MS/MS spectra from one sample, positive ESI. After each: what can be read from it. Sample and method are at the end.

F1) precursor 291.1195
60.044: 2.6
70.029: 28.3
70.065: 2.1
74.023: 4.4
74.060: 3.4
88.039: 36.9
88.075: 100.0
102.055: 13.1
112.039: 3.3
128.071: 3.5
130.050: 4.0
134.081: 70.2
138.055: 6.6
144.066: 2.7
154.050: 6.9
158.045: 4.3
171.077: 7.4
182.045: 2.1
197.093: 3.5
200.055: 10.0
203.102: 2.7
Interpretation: C11H19N2O7+; most likely C11H18N2O7 as [M+H]+. No structure assigned. Likely class: Carboxylic acids and derivatives. RT 1.6 min.
Annotated peaks: 200.055 = C8H10NO5+ loss of C3H9NO2; 171.077 = C7H11N2O3+; 158.045 = C6H8NO4+; 154.050 = C7H8NO3+; 138.055 = C7H8NO2+; 134.081 = C5H12NO3+; 102.055 = C4H8NO2+; 88.075 = C4H10NO+; 88.039 = C3H6NO2+; 74.023 = C2H4NO2+; 70.029 = C3H4NO+

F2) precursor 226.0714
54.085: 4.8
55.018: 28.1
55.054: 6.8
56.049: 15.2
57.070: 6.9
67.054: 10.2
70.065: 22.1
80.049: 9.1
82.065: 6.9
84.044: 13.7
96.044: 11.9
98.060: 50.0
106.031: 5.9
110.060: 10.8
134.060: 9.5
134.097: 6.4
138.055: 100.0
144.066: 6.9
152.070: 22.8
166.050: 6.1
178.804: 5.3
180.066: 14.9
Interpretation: Ion formula C10H12NO5+; adduct and structure open. RT 1.6 min.
Ranked candidates: 2-(2,5-dioxopyrrolidin-1-yl)hexanedioic acid, O=C(O)CCCC(C(=O)O)N1C(=O)CCC1=O as [M+H-H2O]+ (0.15); 2-(3-carboxypropanoylamino)hexanedioic acid, O=C(O)CCCC(NC(=O)CCC(=O)O)C(=O)O as [M+H-2H2O]+ (0.07); something else (0.78)
Annotated peaks: 180.066 = C9H10NO3+ loss of CH2O2; 166.050 = C8H8NO3+ loss of C2H4O2; 152.070 = C8H10NO2+ loss of C2H2O3; 144.066 = C6H10NO3+ loss of C4H2O2; 138.055 = C7H8NO2+ loss of C3H4O3; 134.060 = C8H8NO+ loss of C2H4O4; 110.060 = C6H8NO+; 98.060 = C5H8NO+; 96.044 = C5H6NO+; 84.044 = C4H6NO+; 82.065 = C5H8N+; 80.049 = C5H6N+; 70.065 = C4H8N+; 67.054 = C5H7+; 57.070 = C4H9+; 56.049 = C3H6N+; 55.054 = C4H7+; 55.018 = C3H3O+

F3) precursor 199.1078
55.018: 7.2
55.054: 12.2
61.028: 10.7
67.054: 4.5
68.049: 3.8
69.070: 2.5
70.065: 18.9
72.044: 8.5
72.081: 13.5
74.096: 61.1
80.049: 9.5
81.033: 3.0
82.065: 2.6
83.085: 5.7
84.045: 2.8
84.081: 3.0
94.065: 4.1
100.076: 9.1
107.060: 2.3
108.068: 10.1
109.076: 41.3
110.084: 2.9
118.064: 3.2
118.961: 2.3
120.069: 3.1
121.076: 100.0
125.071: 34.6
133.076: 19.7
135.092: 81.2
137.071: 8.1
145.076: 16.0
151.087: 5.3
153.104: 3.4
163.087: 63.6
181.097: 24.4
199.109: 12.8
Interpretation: C9H15N2O3+; most likely C9H14N2O3 as [M+H]+. No structure assigned. RT 1.7 min.
Ranked candidates for C9H14N2O3 [M+H]+: 2-Methyl-3-(2',3',4'-trihydroxybutyl)pyrazine, Cc1nccnc1CC(O)C(O)CO (0.27); 4-(6-methylpyrazin-2-yl)butane-1,2,3-triol, Cc1cncc(CC(O)C(O)CO)n1 (0.12); something else (0.61)
Annotated peaks: 199.109 = C9H15N2O3+ precursor; 181.097 = C9H13N2O2+ loss of H2O; 163.087 = C9H11N2O+ loss of 2 H2O; 151.087 = C8H11N2O+ loss of CH4O2; 145.076 = C9H9N2+ loss of 3 H2O; 137.071 = C7H9N2O+ loss of C2H6O2; 135.092 = C8H11N2+ loss of CH2O2 + H2O; 133.076 = C8H9N2+ loss of CH6O3; 125.071 = C6H9N2O+ loss of C3H6O2; 121.076 = C7H9N2+ loss of C2H6O3; 109.076 = C6H9N2+ loss of C3H6O3; 108.068 = C6H8N2+•; 100.076 = C5H10NO+ loss of C4H5NO2; 94.065 = C6H8N+; 83.085 = C6H11+; 80.049 = C5H6N+; 74.096 = C4H12N+; 72.081 = C4H10N+; 72.044 = C3H6NO+; 70.065 = C4H8N+; 67.054 = C5H7+; 61.028 = C2H5O2+; 55.054 = C4H7+; 55.018 = C3H3O+

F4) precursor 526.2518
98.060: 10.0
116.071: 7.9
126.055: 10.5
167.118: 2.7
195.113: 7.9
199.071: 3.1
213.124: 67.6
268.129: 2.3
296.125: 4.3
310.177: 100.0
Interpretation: C23H36N5O9+; most likely C23H35N5O9 as [M+H]+. No structure assigned. Likely class: Polypeptides. RT 1.7 min.
Ranked candidates for C23H35N5O9 [M+H]+: CC(O)C(NC(=O)C(N)CC(=O)O)C(=O)N1CCCC1C(=O)N1CCCC1C(=O)N1CCCC1C(=O)O (in silico) (0.07); NC(CCC(=O)O)C(=O)NC(CO)C(=O)N1CCCC1C(=O)N1CCCC1C(=O)N1CCCC1C(=O)O (0.03); NC(CO)C(=O)NC(CCC(=O)O)C(=O)N1CCCC1C(=O)N1CCCC1C(=O)N1CCCC1C(=O)O (in silico) (0.03); something else (0.87)
Annotated peaks: 310.177 = C15H24N3O4+; 213.124 = C10H17N2O3+; 195.113 = C10H15N2O2+; 126.055 = C6H8NO2+; 116.071 = C5H10NO2+; 98.060 = C5H8NO+

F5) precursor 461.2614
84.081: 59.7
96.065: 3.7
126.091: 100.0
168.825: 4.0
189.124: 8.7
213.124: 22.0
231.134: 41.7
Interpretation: Ion formula C20H37N4O8+; adduct and structure open. Likely class: Carboxylic acids and derivatives. RT 1.7 min.
Ranked candidates for C10H18N2O4 [2M+H]+: N,N'-Diacetyl-lysine, CC(=O)NCCCCC(NC(C)=O)C(=O)O (0.30); something else (0.70)
Annotated peaks: 231.134 = C10H19N2O4+; 213.124 = C10H17N2O3+; 189.124 = C8H17N2O3+; 126.091 = C7H12NO+; 84.081 = C5H10N+

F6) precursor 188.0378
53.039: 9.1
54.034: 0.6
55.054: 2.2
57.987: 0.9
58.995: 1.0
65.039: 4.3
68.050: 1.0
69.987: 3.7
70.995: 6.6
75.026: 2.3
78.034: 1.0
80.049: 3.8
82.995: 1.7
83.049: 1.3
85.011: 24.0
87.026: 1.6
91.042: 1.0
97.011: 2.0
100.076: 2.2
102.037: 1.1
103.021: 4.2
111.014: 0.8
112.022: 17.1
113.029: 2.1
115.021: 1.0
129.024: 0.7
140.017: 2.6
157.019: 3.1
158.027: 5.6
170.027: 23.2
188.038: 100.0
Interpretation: C7H10NO3S+; most likely C7H9NO3S as [M+H]+. No structure assigned. Likely class: Azoles. RT 1.8 min.
Ranked candidates for C7H9NO3S [M+H]+: 5-(2-hydroxyethyl)-4-methyl-1,3-thiazole-2-carboxylic acid, Cc1nc(C(=O)O)sc1CCO (0.20); something else (0.80)
Annotated peaks: 188.038 = C7H10NO3S+ precursor; 170.027 = C7H8NO2S+ loss of H2O; 158.027 = C6H8NO2S+ loss of CH2O; 157.019 = C6H7NO2S+•; 140.017 = C6H6NOS+ loss of CH4O2; 115.021 = C5H7OS+ loss of C2H3NO2; 112.022 = C5H6NS+ loss of C2H4O3; 103.021 = C4H7OS+ loss of C3H3NO2; 102.037 = C4H8NS+ loss of C3H2O3; 100.076 = C5H10NO+ loss of C2O2S; 97.011 = C5H5S+ loss of C2H5NO3; 87.026 = C4H7S+; 85.011 = C4H5S+; 83.049 = C5H7O+; 82.995 = C4H3S+; 80.049 = C5H6N+; 78.034 = C5H4N+; 75.026 = C3H7S+; 70.995 = C3H3S+; 68.050 = C4H6N+; 65.039 = C5H5+; 58.995 = C2H3S+; 55.054 = C4H7+; 53.039 = C4H5+

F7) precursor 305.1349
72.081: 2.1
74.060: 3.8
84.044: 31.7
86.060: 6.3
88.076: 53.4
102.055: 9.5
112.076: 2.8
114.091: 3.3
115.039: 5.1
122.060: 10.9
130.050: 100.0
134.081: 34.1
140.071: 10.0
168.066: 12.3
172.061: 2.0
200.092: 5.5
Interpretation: C12H21N2O7+; most likely C12H20N2O7 as [M+H]+. No structure assigned. Likely class: Carboxylic acids and derivatives. RT 1.8 min.
Annotated peaks: 200.092 = C9H14NO4+; 168.066 = C8H10NO3+; 140.071 = C7H10NO2+; 134.081 = C5H12NO3+; 130.050 = C5H8NO3+; 122.060 = C7H8NO+; 115.039 = C5H7O3+; 102.055 = C4H8NO2+; 88.076 = C4H10NO+; 86.060 = C4H8NO+; 84.044 = C4H6NO+

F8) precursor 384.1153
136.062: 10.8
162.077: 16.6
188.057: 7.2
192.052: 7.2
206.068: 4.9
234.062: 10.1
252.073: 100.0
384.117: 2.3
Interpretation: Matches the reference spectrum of S-N6-succinyladenosine. Formula C14H17N5O8, ion [M+H]+, structure O1C(CO)C(O)C(O)C1n1cnc2c(NC(CC(=O)O)C(=O)O)ncnc21. Compound class: Nucleosides, nucleotides, and analogues > Purine nucleosides. RT 1.8 min.
Annotated peaks: 384.117 = C14H18N5O8+ precursor; 252.073 = C9H10N5O4+ from *n1cnc2c(NC(CC(=O)O)C(=O)O)ncnc21; 234.062 = C9H8N5O3+; 206.068 = C8H8N5O2+; 192.052 = C7H6N5O2+; 188.057 = C8H6N5O+; 162.077 = C7H8N5+; 136.062 = C5H6N5+ protonated adenine

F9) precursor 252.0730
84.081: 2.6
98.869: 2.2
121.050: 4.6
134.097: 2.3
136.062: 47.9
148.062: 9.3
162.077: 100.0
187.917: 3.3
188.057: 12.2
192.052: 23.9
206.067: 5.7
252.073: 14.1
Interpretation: Ion formula C9H10N5O4+; adduct and structure open. Likely class: Carboxylic acids and derivatives. RT 1.8 min.
Annotated peaks: 252.073 = C9H10N5O4+ precursor; 206.067 = C8H8N5O2+ loss of CH2O2; 192.052 = C7H6N5O2+ loss of C2H4O2; 188.057 = C8H6N5O+ loss of CH2O2 + H2O; 162.077 = C7H8N5+ loss of C2H2O4; 148.062 = C6H6N5+; 136.062 = C5H6N5+

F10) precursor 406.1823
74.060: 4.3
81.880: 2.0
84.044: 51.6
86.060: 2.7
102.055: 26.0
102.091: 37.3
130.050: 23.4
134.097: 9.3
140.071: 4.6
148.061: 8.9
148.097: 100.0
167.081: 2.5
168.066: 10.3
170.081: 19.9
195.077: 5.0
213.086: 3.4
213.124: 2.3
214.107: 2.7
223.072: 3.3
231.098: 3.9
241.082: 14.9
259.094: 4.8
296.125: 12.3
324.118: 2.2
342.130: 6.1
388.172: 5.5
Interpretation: C16H28N3O9+; most likely C16H27N3O9 as [M+H]+. No structure assigned. RT 1.8 min.
Annotated peaks: 388.172 = C16H26N3O8+ loss of H2O; 342.130 = C14H20N3O7+ loss of C2H8O2; 296.125 = C15H20O6+•; 241.082 = C10H13N2O5+; 195.077 = C9H11N2O3+; 170.081 = C8H12NO3+; 168.066 = C8H10NO3+; 148.097 = C6H14NO3+; 148.061 = C5H10NO4+; 140.071 = C7H10NO2+; 134.097 = C9H12N+; 130.050 = C5H8NO3+; 102.091 = C5H12NO+; 102.055 = C4H8NO2+; 84.044 = C4H6NO+; 74.060 = C3H8NO+

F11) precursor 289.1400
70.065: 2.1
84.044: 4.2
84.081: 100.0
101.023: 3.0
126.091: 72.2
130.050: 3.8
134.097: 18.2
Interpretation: C12H21N2O6+; most likely C12H20N2O6 as [M+H]+. No structure assigned. Likely class: Carboxylic acids and derivatives. RT 1.8 min.
Ranked candidates for C12H20N2O6 [M+H]+: 6-acetamido-2-(3-carboxypropanoylamino)hexanoic acid, CC(=O)NCCCCC(NC(=O)CCC(=O)O)C(=O)O (in silico) (0.15); CC(=O)NC(CCCCNC(=O)CCC(=O)O)C(=O)O (in silico) (0.05); something else (0.80)
Annotated peaks: 134.097 = C9H12N+; 126.091 = C7H12NO+; 84.081 = C5H10N+; 84.044 = C4H6NO+

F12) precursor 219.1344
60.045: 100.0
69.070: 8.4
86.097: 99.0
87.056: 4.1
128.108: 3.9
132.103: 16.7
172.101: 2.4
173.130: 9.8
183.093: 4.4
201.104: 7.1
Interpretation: Tentative: Serylleucine (C9H18N2O4, [M+H]+), CC(C)CC(NC(=O)C(N)CO)C(=O)O, or a close isomer. Class: Organic acids and derivatives / Carboxylic acids and derivatives. RT 1.8 min.
Annotated peaks: 87.056 = C3H7N2O+; 86.097 = C5H12N+; 69.070 = C5H9+; 60.045 = C2H6NO+

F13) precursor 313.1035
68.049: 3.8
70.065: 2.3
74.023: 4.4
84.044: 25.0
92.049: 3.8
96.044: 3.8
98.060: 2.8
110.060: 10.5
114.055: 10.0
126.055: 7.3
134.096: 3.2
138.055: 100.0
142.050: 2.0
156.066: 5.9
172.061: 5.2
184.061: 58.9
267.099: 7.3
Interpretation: Ion formula C13H17N2O7+; adduct and structure open. Likely class: Carboxylic acids and derivatives. RT 1.9 min.
Annotated peaks: 184.061 = C8H10NO4+; 172.061 = C7H10NO4+; 156.066 = C7H10NO3+; 138.055 = C7H8NO2+; 126.055 = C6H8NO2+; 114.055 = C5H8NO2+; 110.060 = C6H8NO+; 84.044 = C4H6NO+; 74.023 = C2H4NO2+

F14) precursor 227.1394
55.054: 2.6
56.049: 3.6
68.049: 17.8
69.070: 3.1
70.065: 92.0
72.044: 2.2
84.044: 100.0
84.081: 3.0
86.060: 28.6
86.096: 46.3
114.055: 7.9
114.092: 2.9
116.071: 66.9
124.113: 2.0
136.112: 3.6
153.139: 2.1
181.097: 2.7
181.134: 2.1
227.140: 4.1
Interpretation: C11H19N2O3+; most likely C11H18N2O3 as [M+H]+. No structure assigned. Likely class: Carboxylic acids and derivatives. RT 1.9 min.
Ranked candidates for C11H18N2O3 [M+H]+: CC(C)CC1NC(=O)C2C(O)CCN2C1=O (0.09); cyclo(2-Hydroxy-Pro-Leu), CC(C)CC1NC(=O)C2(O)CCCN2C1=O (0.07); something else (0.84)
Annotated peaks: 227.140 = C11H19N2O3+ precursor; 116.071 = C5H10NO2+; 114.055 = C5H8NO2+; 86.096 = C5H12N+; 86.060 = C4H8NO+; 84.044 = C4H6NO+; 70.065 = C4H8N+; 68.049 = C4H6N+

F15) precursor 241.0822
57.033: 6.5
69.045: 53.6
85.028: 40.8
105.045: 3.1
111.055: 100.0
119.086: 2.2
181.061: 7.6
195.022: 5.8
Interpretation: Ion formula C10H13N2O5+; adduct and structure open. RT 1.9 min.
Annotated peaks: 181.061 = C8H9N2O3+ loss of C2H4O2; 111.055 = C5H7N2O+; 85.028 = C4H5O2+; 69.045 = C3H5N2+; 57.033 = C3H5O+

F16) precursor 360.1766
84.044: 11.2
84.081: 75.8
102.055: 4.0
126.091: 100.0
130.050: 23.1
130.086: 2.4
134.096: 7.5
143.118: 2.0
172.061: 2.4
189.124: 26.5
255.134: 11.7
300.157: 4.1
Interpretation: C15H26N3O7+; most likely C15H25N3O7 as [M+H]+. No structure assigned. Likely class: Carboxylic acids and derivatives. RT 1.9 min.
Ranked candidates for C15H25N3O7 [M+H]+: CC(=O)NCCCCC(NC(=O)CCC(NC(C)=O)C(=O)O)C(=O)O (in silico) (0.16); CC(=O)NC(CCCCNC(=O)CCC(NC(C)=O)C(=O)O)C(=O)O (in silico) (0.03); something else (0.81)
Annotated peaks: 255.134 = C12H19N2O4+; 189.124 = C8H17N2O3+; 134.096 = C9H12N+; 130.050 = C5H8NO3+; 126.091 = C7H12NO+; 84.081 = C5H10N+; 84.044 = C4H6NO+

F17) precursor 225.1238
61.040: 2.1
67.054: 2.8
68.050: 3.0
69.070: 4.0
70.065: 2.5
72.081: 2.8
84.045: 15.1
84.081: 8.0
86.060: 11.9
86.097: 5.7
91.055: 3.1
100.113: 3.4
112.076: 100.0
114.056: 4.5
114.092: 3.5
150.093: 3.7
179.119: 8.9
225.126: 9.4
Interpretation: Ion formula C11H17N2O3+; adduct and structure open. RT 1.9 min.
Ranked candidates for C11H16N2O3 [M+H]+: O=C1C2CCCCN2C(=O)C2(O)CCCN12 (in silico) (0.06); CC1CC2C(=O)N3CC(O)CC3C(=O)N2C1 (0.05); 5-hydroxy-1,7-diazatricyclo[7.4.0.03,7]tridecane-2,8-dione, O=C1C2CC(O)CN2C(=O)C2CCCCN12 (0.04); something else (0.85)
Annotated peaks: 225.126 = C11H17N2O3+ precursor; 114.056 = C5H8NO2+; 112.076 = C6H10NO+; 86.097 = C5H12N+; 86.060 = C4H8NO+; 84.081 = C5H10N+; 84.045 = C4H6NO+; 69.070 = C5H9+

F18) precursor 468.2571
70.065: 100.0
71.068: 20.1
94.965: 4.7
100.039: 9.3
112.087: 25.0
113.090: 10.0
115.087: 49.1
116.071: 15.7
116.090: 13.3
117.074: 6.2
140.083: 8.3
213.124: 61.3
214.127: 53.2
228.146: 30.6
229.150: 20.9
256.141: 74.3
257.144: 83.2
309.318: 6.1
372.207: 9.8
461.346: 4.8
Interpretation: C20H34N7O6+; most likely C20H33N7O6 as [M+H]+. No structure assigned. Likely class: Polypeptides. RT 1.9 min.
Annotated peaks: 256.141 = C10H18N5O3+; 213.124 = C10H17N2O3+; 116.071 = C5H10NO2+; 115.087 = C5H11N2O+; 112.087 = C5H10N3+; 100.039 = C4H6NO2+; 70.065 = C4H8N+

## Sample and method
Organism: Amycolatopsis japonicum
Acquired on: Orbitrap ID-X
Preparation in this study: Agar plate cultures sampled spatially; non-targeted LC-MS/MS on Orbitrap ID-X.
Study design: Spatial metabolomics of Amycolatopsis japonicum on agar plates interacting with different soil bacterial strains. The design compares a strain with a deletion of the EDDS biosynthesis gene with a strain of Sp44 as interaction partners, sampled at several positions on the plate.
Sample: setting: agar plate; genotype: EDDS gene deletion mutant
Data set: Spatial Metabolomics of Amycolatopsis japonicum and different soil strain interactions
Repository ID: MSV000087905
